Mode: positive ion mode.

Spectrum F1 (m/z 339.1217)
strong (>30%): 307.0958 [C19H15O4+ (loss of CH4O)] 292.0724 [C18H12O4+•]
medium (5-30%): 276.0773 [C18H12O3+•] 214.0624 [C13H10O3+•] 321.0751 275.0699 [C18H11O3+ (loss of C2H8O2)] 297.0752 279.1010 [C18H15O3+ (loss of C2H4O2)] 308.0998 293.0770 339.1229 [C20H19O5+ (precursor)] 324.0983 247.0755 [C17H11O2+ (loss of C3H8O3)] 237.0902
Annotation: Tentative: Terphenyllin (C20H18O5, [M+H]+), COc1cc(-c2ccc(O)cc2)c(OC)c(O)c1-c1ccc(O)cc1, or a close isomer. RT 6.1 min.

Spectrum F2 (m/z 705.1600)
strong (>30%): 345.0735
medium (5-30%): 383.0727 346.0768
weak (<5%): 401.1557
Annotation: The ion is best explained as C20H38N2O23P+. RT 6.1 min.

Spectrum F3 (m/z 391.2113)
strong (>30%): 125.0961 [C8H13O+] 197.0808 [C10H13O4+]
medium (5-30%): 155.0703 [C8H11O3+] 121.1012 [C9H13+] 71.0494 [C4H7O+] 195.1379 [C12H19O2+] 149.0234 [C8H5O3+] 137.0962 [C9H13O+]
weak (<5%): 177.1274 [C12H17O+] 126.0993 198.0841 194.1302 109.0648 107.0855
Annotation: Composition C22H31O6+; not identified further. RT 6.2 min.
Chance of each structure for C22H30O6 [M+H]+: COc1c(C)c(C(C)(O)C(O)C(C)=CC(C)=CC(C)=CC(C)=O)oc(=O)c1C (in silico), p=0.14; other, p=0.86

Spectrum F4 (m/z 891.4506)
strong (>30%): 457.2198 220.0707 [C10H13NaO4+•]
medium (5-30%): 177.0522 [C8H10NaO3+] 219.0629 [C10H12NaO4+] 458.2230 221.0760
weak (<5%): 205.0474 261.1461 133.0624
Annotation: Composition C48H68NaO14+; not identified further. RT 6.2 min.

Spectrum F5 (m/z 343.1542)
strong (>30%): 203.1067 [C13H15O2+] 153.0547 [C8H9O3+] 179.0704 [C10H11O3+]
medium (5-30%): 123.0441 [C7H7O2+] 185.0962 [C13H13O+] 161.0598 [C10H9O2+] 147.0443 [C9H7O2+] 204.1103 137.0597 [C8H9O2+] 343.1539 [C20H23O5+ (precursor)]
weak (<5%): 154.0581 149.0598 163.0756 180.0736
Annotation: Composition C20H23O5+; not identified further. RT 6.3 min.

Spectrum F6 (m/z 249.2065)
strong (>30%): 59.0496 [C3H7O+]
medium (5-30%): 57.0704 [C4H9+]
weak (<5%): 115.1117 [C7H15O+] 203.0106 227.0382 226.9550 173.1538 177.0438 203.9389 230.0166 208.9447 212.0161
Annotation: C13H29O4+; most likely C13H28O4 as [M+H]+. No structure assigned. Class: Organooxygen compounds. RT 6.3 min.
Chance of each structure for C13H28O4 [M+H]+: Tri(propylene glycol) butyl ether, CCCCOCC(C)OCC(C)OCC(C)O, p=0.11; 2-[2-(2-butoxypropoxy)propoxy]propan-1-ol, CCCCOC(C)COC(C)COC(C)CO, p=0.04; 3-[3-(3-butoxypropoxy)propoxy]propan-1-ol, CCCCOCCCOCCCOCCCO, p=0.03; other, p=0.82

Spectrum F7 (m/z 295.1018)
strong (>30%): 85.0286 [C4H5O2+] 73.0287 [C3H5O2+] 97.0285 [C5H5O2+] 133.0497 [C5H9O4+] 115.0391 [C5H7O3+]
medium (5-30%): 127.0390 [C6H7O3+] 69.0339 [C4H5O+] 145.0497 [C6H9O4+] 57.0340 [C3H5O+] 55.0183 [C3H3O+] 61.0288 [C2H5O2+] 109.0285 [C6H5O2+] 87.0442 [C4H7O2+] 59.0496 [C3H7O+]
Annotation: Composition C11H19O9+; not identified further. RT 6.3 min.
Chance of each structure for C11H20O10 [M+H-H2O]+: Vicianose, OC1COC(OCC2OC(O)C(O)C(O)C2O)C(O)C1O, p=0.15; O=CC(O)C(O)C(O)COC1OC(CO)C(O)C(O)C1O, p=0.03; other, p=0.82

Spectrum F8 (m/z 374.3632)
strong (>30%): 374.3633 [C22H48NO3+ (precursor)] 356.3526 [C22H46NO2+ (loss of H2O)] 338.3416 [C22H44NO+ (loss of 2 H2O)]
medium (5-30%): 320.3311 [C22H42N+ (loss of 3 H2O)] 95.0856 [C7H11+] 81.0701 [C6H9+] 69.0703 [C5H9+] 83.0857 [C6H11+] 109.1013 [C8H13+] 97.1013 [C7H13+] 357.3560 339.3469 123.1170 [C9H15+] 111.1170 [C8H15+]
Annotation: Composition C22H48NO3+; not identified further. RT 6.3 min.

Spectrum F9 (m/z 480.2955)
strong (>30%): 197.0810 [C10H13O4+] 111.0805 [C7H11O+]
medium (5-30%): 155.0704 [C8H11O3+] 151.1119 [C10H15O+] 121.1013 [C9H13+] 203.1432 [C14H19O+] 123.0805 [C8H11O+] 125.0962 [C8H13O+] 175.1483 [C13H19+] 93.0699 [C7H9+] 109.0649 [C7H9O+] 221.1538 [C14H21O2+] 133.1013 [C10H13+] 97.0649 [C6H9O+]
Annotation: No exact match. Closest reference: Verrucosidinol, COc1c(C)c(C(C)(O)C(O)C(C)=CC(C)=CC2(C)OC(C)C3(C)OC23)oc(=O)c1C ([M+NH4]+ 452.2643), shifted by +28.0313 (+C2H4). (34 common, 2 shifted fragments) So [M+NH4]+ of C26H38O7. Treat the relationship as a lead only. RT 6.4 min.

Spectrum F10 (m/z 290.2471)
strong (>30%): 290.2473 [C19H32NO+ (precursor)] 272.2369 [C19H30N+ (loss of H2O)]
medium (5-30%): 181.0495 182.0530 135.0440 221.0810
weak (<5%): 142.1591 [C9H20N+] 273.2406 222.0845 153.0549 136.0473 198.1852 [C12H24NO+ (loss of C7H8)] 91.0542 134.0964
Annotation: C19H32NO+; most likely C19H31NO as [M+H]+. No structure assigned. RT 6.4 min.
Chance of each structure for C19H31NO [M+H]+: Preubetain B, CCCCCCCC1CC(O)C(Cc2ccccc2)N1C, p=0.50; other, p=0.50

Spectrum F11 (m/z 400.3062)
strong (>30%): 93.0699 [C7H9+] 135.1168 [C10H15+] 219.0654 107.0855 [C8H11+] 299.0883
medium (5-30%): 241.0468 123.1167 [C9H15+] 151.1119 [C10H15O+] 81.0700 [C6H9+] 133.1013 [C10H13+] 81.0311 83.0856 [C6H11+] 125.0578 121.1014 [C9H13+]
Annotation: C22H42NO5+; most likely C22H38O5 as [M+NH4]+. No structure assigned. Class: Prenol lipids. RT 6.4 min.

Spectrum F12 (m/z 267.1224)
strong (>30%): 179.1066 [C11H15O2+ (loss of C3H4O3)] 136.0883 [C9H12O+•]
medium (5-30%): 151.1117 [C10H15O+] 207.1016 [C12H15O3+ (loss of C2H4O2)] 119.0856 [C9H11+] 133.1011 [C10H13+] 267.1221 [C14H19O5+ (precursor)] 93.0699 [C7H9+] 235.0966 [C13H15O4+ (loss of CH4O)]
weak (<5%): 95.0491 [C6H7O+] 180.1098 81.0337 217.0864 91.0542
Annotation: Composition C14H19O5+; not identified further. RT 6.4 min.

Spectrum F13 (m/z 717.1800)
strong (>30%): 429.0970 [C25H17O7+] 555.1283 [C31H23O10+] 401.1020 [C24H17O6+] 403.1178 [C24H19O6+] 89.0598 [C4H9O2+]
medium (5-30%): 133.0859 [C6H13O3+] 454.1739 430.1010 73.0287 [C3H5O2+] 556.1288 87.0442 [C4H7O2+] 231.0650 [C13H11O4+] 402.1062 177.1126 [C8H17O4+]
Annotation: C37H33O15+; most likely C37H32O15 as [M+H]+. No structure assigned. Class: Flavonoids. RT 6.4 min.

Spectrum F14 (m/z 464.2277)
strong (>30%): 219.0654 [C12H11O4+] 429.1901 [C24H29O7+ (loss of H2O + NH3)] 177.0430 [C9H7NO3+•] 385.2023 [C23H29O5+ (loss of CH5NO3)] 337.1794 [C22H25O3+] 403.2121 [C23H31O6+ (loss of CH3NO2)] 383.1866 [C23H27O5+ (loss of CH7NO3)]
medium (5-30%): 313.1426 [C19H21O4+] 220.0686 84.9597 195.0540 367.1906 [C23H27O4+ (loss of CH7NO4)] 161.0119 241.1217 [C16H17O2+]
Annotation: Composition C24H34NO8+; not identified further. RT 6.5 min.

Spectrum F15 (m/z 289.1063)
strong (>30%): 181.0495 [C9H9O4+] 135.0440 [C8H7O2+] 221.0809 [C12H13O4+ (loss of C4H4O)]
medium (5-30%): 153.0546 [C8H9O3+] 289.1066 [C16H17O5+ (precursor)] 182.0530
weak (<5%): 107.0492 155.0701 222.0843
Annotation: Composition C16H17O5+; not identified further. RT 6.5 min.
Chance of each structure for C16H16O5 [M+H]+: COc1cc2c(cc1OC)C(=O)CC(C)(c1ccco1)O2 (in silico), p=0.14; other, p=0.86

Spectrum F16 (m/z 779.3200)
strong (>30%): 401.1569 [C20H26NaO7+] 299.0884 [C15H16NaO5+] 219.0655 [C12H11O4+] 241.0473 [C12H10NaO4+]
medium (5-30%): 81.0312 [C3H6NaO+] 140.0683 125.0573 [C5H10NaO2+] 419.1100 [C22H20NaO7+] 425.2259 402.1613
weak (<5%): 87.0440 [C4H7O2+] 300.0904 242.0506 239.0699
Annotation: Composition C40H52NaO14+; not identified further. Class: Coumarins and derivatives. RT 6.5 min.

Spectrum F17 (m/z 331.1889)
strong (>30%): 137.0597 [C8H9O2+] 163.0754 [C10H11O2+]
medium (5-30%): 171.1168 [C13H15+] 291.0623 131.0491 [C9H7O+] 177.0911 [C11H13O2+] 129.0698 [C10H9+] 117.0699 [C9H9+] 91.0542 [C7H7+] 138.0629
weak (<5%): 295.1685 [C20H23O2+ (loss of 2 H2O)] 191.1067 [C12H15O2+] 153.0183 131.0854 [C10H11+]
Annotation: C20H26O4, [M+H]+: 1-(4-hydroxy-3-methoxyphenyl)-7-phenylheptane-3,5-diol or an isomer (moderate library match). COc1cc(CCC(O)CC(O)CCc2ccccc2)ccc1O. RT 6.5 min.

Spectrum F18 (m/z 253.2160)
strong (>30%): 69.0702 [C5H9+] 97.1012 [C7H13+] 83.0856 [C6H11+] 95.0855 [C7H11+] 81.0700 [C6H9+] 217.1952 [C16H25+ (loss of 2 H2O)] 121.1011 [C9H13+] 135.1167 [C10H15+] 133.1011 [C10H13+] 55.0547 [C4H7+] 109.1012 [C8H13+] 111.1168 [C8H15+] 235.2055 [C16H27O+ (loss of H2O)] 147.1169
Annotation: Composition C16H29O2+; not identified further. Class: Fatty Acyls. RT 6.6 min.

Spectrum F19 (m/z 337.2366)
strong (>30%): 319.2263 [C20H31O3+ (loss of H2O)] 337.2368 [C20H33O4+ (precursor)] 301.2155 [C20H29O2+ (loss of 2 H2O)] 121.0648 [C8H9O+]
medium (5-30%): 95.0855 [C7H11+] 107.0855 [C8H11+] 81.0700 [C6H9+] 135.0804 [C9H11O+] 109.1012 [C8H13+] 123.1166 [C9H15+] 159.1169 [C12H15+] 283.2050 [C20H27O+ (loss of 3 H2O)] 123.0804 [C8H11O+] 273.2212 [C19H29O+ (loss of CH2O2 + H2O)]
Annotation: Composition C20H33O4+; not identified further. RT 6.6 min.

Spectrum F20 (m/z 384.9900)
strong (>30%): 340.9979 [C15H11Cl2O5+ (loss of CO2)] 325.9740 [C14H8Cl2O5+•]
medium (5-30%): 268.0728 342.0012 153.0181 [C7H5O4+] 208.9896 306.0293 297.9784
weak (<5%): 326.9780 241.0867 267.0640 106.0497 367.1174 59.0496
Annotation: C16H11Cl2O7+; most likely C16H10Cl2O7 as [M+H]+. No structure assigned. RT 6.6 min.
Chance of each structure for C16H10Cl2O7 [M+H]+: Erdin, COC1=CC(=O)C=C(C(=O)O)C12Oc1c(Cl)c(C)c(Cl)c(O)c1C2=O, p=0.11; COC(=O)C1=CC(=O)C=C(OC)C12Oc1c(Cl)cc(Cl)c(O)c1C2=O (in silico), p=0.03; other, p=0.86

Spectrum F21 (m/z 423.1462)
strong (>30%): 173.0961 [C12H13O+]
medium (5-30%): 317.1174 [C21H17O3+] 288.0531 329.1174 [C22H17O3+ (loss of C2H6O4)] 203.0340 [C11H7O4+] 345.1134 [C22H17O4+ (loss of C2H6O3)] 174.0998 131.0493 [C9H7O+] 121.0284 [C7H5O2+] 155.0856 [C12H11+] 347.1291 [C22H19O4+ (loss of C2H4O3)]
weak (<5%): 363.1217 [C22H19O5+ (loss of C2H4O2)] 289.0561 217.0502 [C12H9O4+]
Annotation: Composition C24H23O7+; not identified further. RT 6.7 min.

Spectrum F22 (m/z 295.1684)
strong (>30%): 137.0597 [C8H9O2+] 163.0753 [C10H11O2+] 177.0910 [C11H13O2+] 171.1168 [C13H15+] 117.0698 [C9H9+]
medium (5-30%): 295.1685 [C20H23O2+ (precursor)] 191.1066 [C12H15O2+] 91.0542 [C7H7+] 131.0491 [C9H7O+] 131.0855 [C10H11+] 145.0648 [C10H9O+] 159.0804 [C11H11O+] 129.0698 [C10H9+] 217.1223 [C14H17O2+ (loss of C6H6)]
Annotation: Composition C20H23O2+; not identified further. Class: Diarylheptanoids. RT 6.7 min.
Chance of each structure: COc1cc(CCC(O)CC=CCc2ccccc2)ccc1O as [M+H-H2O]+ (in silico), p=0.13; 1-(4-hydroxy-3-methoxyphenyl)-7-phenylheptane-3,5-diol, COc1cc(CCC(O)CC(O)CCc2ccccc2)ccc1O as [M+H-2H2O]+, p=0.06; other, p=0.81

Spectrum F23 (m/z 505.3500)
strong (>30%): 415.2841 [C26H39O4+ (loss of C4H10O2)]
medium (5-30%): 469.3307 [C30H45O4+ (loss of 2 H2O)] 451.3222 [C30H43O3+ (loss of 3 H2O)] 487.3419 [C30H47O5+ (loss of H2O)] 347.0475 416.2888
weak (<5%): 397.2753 163.1124 109.0657 121.1016 175.1119 81.0700 107.0856 145.1020
Annotation: Ion formula probably C30H49O6+. RT 6.7 min.

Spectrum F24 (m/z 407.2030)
strong (>30%): 407.2033 [C20H32NaO7+ (precursor)]
medium (5-30%): 303.1555 [C16H24NaO4+] 265.0677 [C11H14NaO6+]
weak (<5%): 304.1605 137.0604 [C8H9O2+] 375.1770 [C19H28NaO6+ (loss of CH4O)] 203.0698 [C12H11O3+] 245.0792 [C12H14NaO4+] 301.1755 303.1221 121.1006 [C9H13+] 153.0413 95.0853 [C7H11+] 161.0207
Annotation: C20H32NaO7+; most likely C20H32O7 as [M+Na]+. No structure assigned. RT 6.7 min.

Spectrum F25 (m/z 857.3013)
strong (>30%): 299.0545 [C16H11O6+]
medium (5-30%): 355.1183 [C20H19O6+] 311.0548 [C17H11O6+] 85.0285 [C4H5O2+] 505.1504 [C28H25O9+] 123.0441 [C7H7O2+] 517.1484 [C29H25O9+] 300.0589 417.0966 [C24H17O7+] 287.0553 [C15H11O6+] 339.0509 [C18H11O7+] 107.0492 [C7H7O+]
weak (<5%): 69.0703 [C5H9+] 639.1848 [C36H31O11+]
Annotation: C46H49O16+; most likely C46H48O16 as [M+H]+. No structure assigned. RT 6.8 min.

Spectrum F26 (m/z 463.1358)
strong (>30%): 463.1362 [C24H24NaO8+ (precursor)]
medium (5-30%): 404.1230 [C22H21NaO6+•] 376.1288 436.2236 419.1466 [C23H24NaO6+ (loss of CO2)] 332.1372 [C20H21NaO3+•] 347.0438 401.1850 214.0967 [C12H15NaO2+•] 403.1156 [C22H20NaO6+ (loss of C2H4O2)] 387.1697 153.0175 [C7H5O4+]
weak (<5%): 333.1389 419.1947
Annotation: C24H24NaO8+; most likely C24H24O8 as [M+Na]+. No structure assigned. RT 6.8 min.
Chance of each structure for C24H24O8 [M+Na]+: Butyrolactone III, COC(=O)C1(Cc2ccc(O)c(CC3OC3(C)C)c2)OC(=O)C(O)=C1c1ccc(O)cc1, p=0.07; Butyrolactone V, COC(=O)C1(Cc2ccc3c(c2)CC(O)C(C)(C)O3)OC(=O)C(O)=C1c1ccc(O)cc1, p=0.06; COC(=O)C1(Cc2ccc3c(c2)OC(C(C)(C)O)C3)OC(=O)C(O)=C1c1ccc(O)cc1, p=0.04; other, p=0.83

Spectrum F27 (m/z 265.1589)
strong (>30%): 133.0648 [C9H9O+] 107.0491 [C7H7O+] 147.0804 [C10H11O+] 117.0698 [C9H9+]
medium (5-30%): 171.1170 [C13H15+ (loss of C6H6O)] 131.0854 [C10H11+] 91.0542 [C7H7+] 187.1117 [C13H15O+ (loss of C6H6)] 161.0961 [C11H13O+] 265.1602 [C19H21O+ (precursor)] 173.0970 [C12H13O+ (loss of C7H8)] 105.0703 [C8H9+]
weak (<5%): 145.1017 134.0682
Annotation: Composition C19H21O+; not identified further. RT 6.8 min.

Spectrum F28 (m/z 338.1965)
strong (>30%): 154.0863 [C8H12NO2+] 122.0600 [C7H8NO+] 196.0968 [C10H14NO3+] 80.0497 [C5H6N+] 164.0706 [C9H10NO2+] 178.0862 [C10H12NO2+]
medium (5-30%): 338.2015 137.0599 [C8H9O2+] 81.0700 [C6H9+] 125.0965 [C8H13O+] 107.0855 [C8H11+]
weak (<5%): 112.0756 [C6H10NO+] 105.0699 [C8H9+] 95.0856 [C7H11+]
Annotation: Composition C18H28NO5+; not identified further. RT 6.8 min.

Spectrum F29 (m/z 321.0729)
strong (>30%): 321.0730 [C17H14NaO5+ (precursor)] 306.0491 [C16H11NaO5+•]
medium (5-30%): 233.1175
weak (<5%): 307.0533 126.0912 153.0178 [C7H5O4+] 303.1580 105.0335 [C7H5O+] 258.2213
Annotation: C17H14NaO5+; most likely C17H14O5 as [M+Na]+. No structure assigned. RT 6.8 min.

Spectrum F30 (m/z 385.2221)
strong (>30%): 165.0547 [C9H9O3+] 349.2014 [C20H29O5+ (loss of 2 H2O)] 191.0702 [C11H11O3+] 339.2169 [C19H31O5+ (loss of CH2O2)] 225.0758 [C11H13O5+] 179.0703 [C10H11O3+] 251.0913 289.1794 [C18H25O3+ (loss of C2H8O4)]
medium (5-30%): 237.1119 [C13H17O4+] 261.1847 [C17H25O2+] 161.0595 [C10H9O2+] 367.2102 [C20H31O6+ (loss of H2O)] 321.2044 [C19H29O4+ (loss of CH2O2 + H2O)] 85.1012 [C6H13+]
Annotation: Composition C20H33O7+; not identified further. RT 6.8 min.

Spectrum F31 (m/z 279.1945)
strong (>30%): 219.1746 [C15H23O+ (loss of C2H4O2)] 201.1638 [C15H21+ (loss of C2H6O3)] 161.1327 [C12H17+]
medium (5-30%): 145.1012 [C11H13+] 95.0855 [C7H11+] 105.0700 [C8H9+] 159.1168 [C12H15+] 219.0663 109.1013 [C8H13+] 121.1012 [C9H13+] 107.0855 [C8H11+] 133.1013 [C10H13+] 81.0700 [C6H9+] 135.1170 [C10H15+]
Annotation: Composition C17H27O3+; not identified further. RT 6.9 min.

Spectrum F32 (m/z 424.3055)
strong (>30%): 137.0597 [C8H9O2+]
medium (5-30%): 153.0548 [C8H9O3+] 58.0655 368.0230 401.0565 386.0286 195.0299 [C9H7O5+] 138.0635 109.1009 [C8H13+] 245.0480 173.0956 [C12H13O+]
weak (<5%): 72.9759
Annotation: Composition C24H42NO5+; not identified further. RT 6.9 min.

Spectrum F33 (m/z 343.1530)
strong (>30%): 203.1067 [C13H15O2+] 153.0547 [C8H9O3+] 179.0703 [C10H11O3+]
medium (5-30%): 123.0440 [C7H7O2+] 325.0709 185.0964 [C13H13O+] 161.0599 [C10H9O2+] 137.0595 [C8H9O2+] 343.1520 [C20H23O5+ (precursor)] 204.1101 147.0439 [C9H7O2+]
weak (<5%): 326.0741 154.0583 163.0755 [C10H11O2+]
Annotation: Composition C20H23O5+; not identified further. RT 6.9 min.

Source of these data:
Acquired on: Q-Exactive plus
Preparation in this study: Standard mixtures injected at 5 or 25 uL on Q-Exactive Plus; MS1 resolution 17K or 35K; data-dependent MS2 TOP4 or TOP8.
Method: MS1 resolution 17K, TOP8
Dose: concentration level 1
Run type: standard
Material: NIH standard mixture
Title: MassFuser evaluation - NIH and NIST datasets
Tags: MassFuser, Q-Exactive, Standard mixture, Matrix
